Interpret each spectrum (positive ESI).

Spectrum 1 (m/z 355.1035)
163.039[999] "C9H7O3+"|145.029[173] "C9H5O2+"|135.045[164] "C8H7O2+"|191.144[81]|293.093[78]|309.122[67]|164.041[59]|135.082[48]|117.034[46] "C8H5O+"|149.096[35]|336.088[34]|294.080[32]|173.134[28]|131.084[24]|121.100[23]|158.110[21]|192.146[20]
Result: [M+H]+ of C16H18O9. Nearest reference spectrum Chlorogenic Acid, O=C(C=Cc1ccc(O)c(O)c1)OC1CC(O)(C(=O)O)CC(O)C1O; the fit is partial, so an isomer is as likely. The spectrum does not separate it from Cryptochlorogenic acid (O=C(C=Cc1ccc(O)c(O)c1)OC1C(O)CC(O)(C(=O)O)CC1O). Compound class: Organic oxygen compounds / Organooxygen compounds. It comes off at 158 s.

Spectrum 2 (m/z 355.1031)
163.040[999] "C9H7O3+"|145.029[151] "C9H5O2+"|135.045[135] "C8H7O2+"|164.043[89]|117.034[42] "C8H5O+"
Result: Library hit: Chlorogenic Acid; C16H18O9; [M+H]+; O=C(C=Cc1ccc(O)c(O)c1)OC1CC(O)(C(=O)O)CC(O)C1O. Could also be Cryptochlorogenic acid (O=C(C=Cc1ccc(O)c(O)c1)OC1C(O)CC(O)(C(=O)O)CC1O). Class: Organic oxygen compounds / Organooxygen compounds. It comes off at 145 s.

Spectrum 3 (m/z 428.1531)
428.153[999] "C17H27NNaO10+ precursor"|401.143[519] "C16H26NaO10+ loss of HCN"|329.086[385] "C12H18NaO9+ loss of C5H9NO"|339.143[138] "C15H24NaO7+ loss of C2H3NO3"|366.151[83]|402.145[79]|330.088[73]|356.096[61] "C13H19NNaO9+ loss of C4H8O"|267.080[60]|368.136[46]|185.042[42]|284.110[41]|403.149[38]|311.074[33] "C12H16NaO8+"|340.147[33]|410.142[26]|426.164[24]|291.092[22]|127.043[20]|109.028[20]|269.127[19]|369.139[18]
Result: C17H27NNaO10+; most likely C17H27NO10 as [M+Na]+. No structure assigned. It comes off at 181 s.
Ranked candidates for C17H27NO10 [M+Na]+: 0.09 CC(C)C(C#N)OC1OC(COC(=O)CC(C)(O)CC(=O)O)C(O)C(O)C1O (in silico); 0.09 CCC(C)(C#N)OC1OC(COC(=O)CC(C)(O)CC(=O)O)C(O)C(O)C1O (in silico); 0.82 something else

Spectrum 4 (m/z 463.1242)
313.072[999] "C17H13O6+"|301.072[629] "C16H13O6+"|343.083[403] "C18H15O7+"|367.082[221] "C20H15O7+ loss of C2H8O4"|339.088[214] "C19H15O6+"|353.103[166] "C20H17O6+"|314.074[160]|409.093[138] "C22H17O8+ loss of 3 H2O"|302.076[113]|344.086[101]|269.045[101] "C15H9O5+"|379.082[87] "C21H15O7+ loss of CH8O4"|391.084[81] "C22H15O7+ loss of H8O4"|283.061[80] "C16H11O5+"|241.050[65] "C14H9O4+"|368.081[60]|427.103[60] "C22H19O9+ loss of 2 H2O"|340.094[56]|325.070[55]|381.101[53] "C21H17O7+ loss of CH6O4"|354.106[52]|315.080[40]
Result: The ion is C22H23O11+. Likely class: Flavonoids. It comes off at 192 s.

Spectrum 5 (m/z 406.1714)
127.040[999] "C6H7O3+"|99.045[361] "C5H7O2+"|103.039[307] "C4H7O3+"|85.029[210] "C4H5O2+"|97.029[181] "C5H5O2+"|145.049[168] "C6H9O4+"|109.029[156] "C6H5O2+"|167.073[72]|341.057[65]|95.048[59]|349.177[56]|187.062[54] "C8H11O5+"|128.043[54]|367.147[50]|147.079[49]|163.063[48]|274.104[47]|169.052[46] "C8H9O4+"|298.089[45]|141.017[44]|98.063[41]|301.070[39]
Result: C17H28NO10+; most likely C17H24O10 as [M+NH4]+. No structure assigned. It comes off at 182 s.

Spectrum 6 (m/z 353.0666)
353.066[999] "C19H13O7+ precursor"|265.051[887] "C16H9O4+ loss of C3H4O3"|237.055[244] "C15H9O3+"|321.041[238]|293.047[194] "C17H9O5+ loss of C2H4O2"|338.044[173] "C18H10O7+•"|266.055[167]|325.073[140] "C18H13O6+ loss of CO"|297.076[89] "C17H13O5+ loss of C2O2"|292.039[88]|294.053[78]|310.049[74]|221.060[65] "C15H9O2+"|209.060[60] "C14H9O2+"|238.060[58]|277.049[55]|322.044[52]|181.065[50] "C13H9O+"|249.056[48] "C16H9O3+"|279.066[45] "C17H11O4+ loss of C2H2O3"|320.032[43]|339.043[42]
Result: C19H13O7+; most likely C19H12O7 as [M+H]+. No structure assigned. It comes off at 208 s.

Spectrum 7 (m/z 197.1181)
133.102[999] "C10H13+ loss of CH2O2 + H2O"|105.071[678] "C8H9+ loss of C3H8O3"|91.055[417] "C7H7+"|107.086[362] "C8H11+ loss of C3H6O3"|179.107[245] "C11H15O2+ loss of H2O"|161.097[238] "C11H13O+ loss of 2 H2O"|119.086[140] "C9H11+ loss of C2H6O3"|134.106[116]|118.078[115] "C9H10+•"|93.072[108]|103.055[105] "C8H7+ loss of C3H10O3"|131.086[97] "C10H11+ loss of CH6O3"|95.049[87] "C6H7O+"|135.117[75] "C10H15+ loss of CH2O3"|143.087[73] "C11H11+ loss of 3 H2O"|117.069[64]|115.055[63] "C9H7+ loss of C2H10O3"|106.075[62]|81.071[61] "C6H9+"|121.067[61]|123.082[58]|151.114[57]
Result: Putatively Loliolide (C11H16O3, [M+H]+): CC1(C)CC(O)CC2(C)OC(=O)C=C12. Belongs to Organoheterocyclic compounds > Benzofurans. It comes off at 188 s.

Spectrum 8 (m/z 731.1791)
377.085[999]|163.040[193] "C9H7O3+"|378.088[190]|215.054[28]|379.092[27]|585.110[24]|374.076[24]|164.043[22]
Result: The ion is C32H36NaO18+. Likely class: Organooxygen compounds. It comes off at 147 s.

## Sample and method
Species: Ceratotherium simum simum
Instrument: maXis
Study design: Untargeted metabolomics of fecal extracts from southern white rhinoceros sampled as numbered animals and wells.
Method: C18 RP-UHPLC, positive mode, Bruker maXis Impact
Extract: methanol
Material: feces
Study: SD Zoo - TheWilds - Maxis
